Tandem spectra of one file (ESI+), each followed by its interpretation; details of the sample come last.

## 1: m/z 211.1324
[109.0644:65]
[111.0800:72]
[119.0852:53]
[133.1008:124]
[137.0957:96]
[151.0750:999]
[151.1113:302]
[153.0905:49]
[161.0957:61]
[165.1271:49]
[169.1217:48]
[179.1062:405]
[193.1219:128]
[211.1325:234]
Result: Ion formula C12H19O3+; adduct and structure open. (p = 1.00). tR 6.7 min.
Peak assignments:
211.1325: C12H19O3+ precursor
193.1219: C12H17O2+ (H2O lost)
179.1062: C11H15O2+ (CH4O lost)
169.1217: C10H17O2+ (C2H2O lost)
165.1271: C11H17O+ (CH2O2 lost)
161.0957: C11H13O+ (CH6O2 lost)
153.0905: C9H13O2+ (C3H6O lost)
151.1113: C10H15O+ (C2H4O2 lost)
151.0750: C9H11O2+ (C3H8O lost)
137.0957: C9H13O+ (C3H6O2 lost)
133.1008: C10H13+ (C2H6O3 lost)
119.0852: C9H11+ (C3H8O3 lost)
111.0800: C7H11O+ (C5H8O2 lost)
109.0644: C7H9O+ (C5H10O2 lost)

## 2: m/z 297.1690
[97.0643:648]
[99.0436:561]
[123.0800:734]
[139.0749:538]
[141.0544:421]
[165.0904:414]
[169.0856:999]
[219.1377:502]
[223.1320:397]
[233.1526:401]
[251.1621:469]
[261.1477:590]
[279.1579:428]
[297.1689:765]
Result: Ion formula C16H25O5+; adduct and structure open. (p = 0.99). tR 6.7 min.
Peak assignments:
297.1689: C16H25O5+ precursor
279.1579: C16H23O4+ (H2O lost)
261.1477: C16H21O3+ (2 H2O lost)
233.1526: C15H21O2+ (CH2O2 + H2O lost)
223.1320: C13H19O3+ (C3H6O2 lost)
219.1377: C14H19O2+ (C2H6O3 lost)
169.0856: C9H13O3+ (C7H12O2 lost)
165.0904: C10H13O2+ (C6H12O3 lost)
141.0544: C7H9O3+ (C9H16O2 lost)
139.0749: C8H11O2+ (C8H14O3 lost)
123.0800: C8H11O+ (C8H14O4 lost)
99.0436: C5H7O2+ (C11H18O3 lost)
97.0643: C6H9O+

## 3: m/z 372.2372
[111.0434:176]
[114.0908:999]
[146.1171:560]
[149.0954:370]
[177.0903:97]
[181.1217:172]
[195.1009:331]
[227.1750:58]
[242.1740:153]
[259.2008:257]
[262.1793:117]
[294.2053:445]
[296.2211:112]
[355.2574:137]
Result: C19H34NO6+; most likely C19H33NO6 as [M+H]+. No structure assigned. Likely class: Fatty Acyls. (p = 0.91). tR 6.6 min.
Peak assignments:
296.2211: C17H30NO3+ (C2H4O3 lost)
294.2053: C17H28NO3+ (C2H6O3 lost)
262.1793: C16H24NO2+ (C3H10O4 lost)
242.1740: C13H24NO3+ (C6H10O3 lost)
195.1009: C11H15O3+ (C8H19NO3 lost)
181.1217: C11H17O2+ (C8H17NO4 lost)
177.0903: C11H13O2+ (C8H21NO4 lost)
149.0954: C10H13O+
146.1171: C7H16NO2+
114.0908: C6H12NO+
111.0434: C6H7O2+

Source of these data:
Source given for the study: environmental samples
Acquired on: Q Exactive
Material: deep seawater dissolved organic matter
Setting: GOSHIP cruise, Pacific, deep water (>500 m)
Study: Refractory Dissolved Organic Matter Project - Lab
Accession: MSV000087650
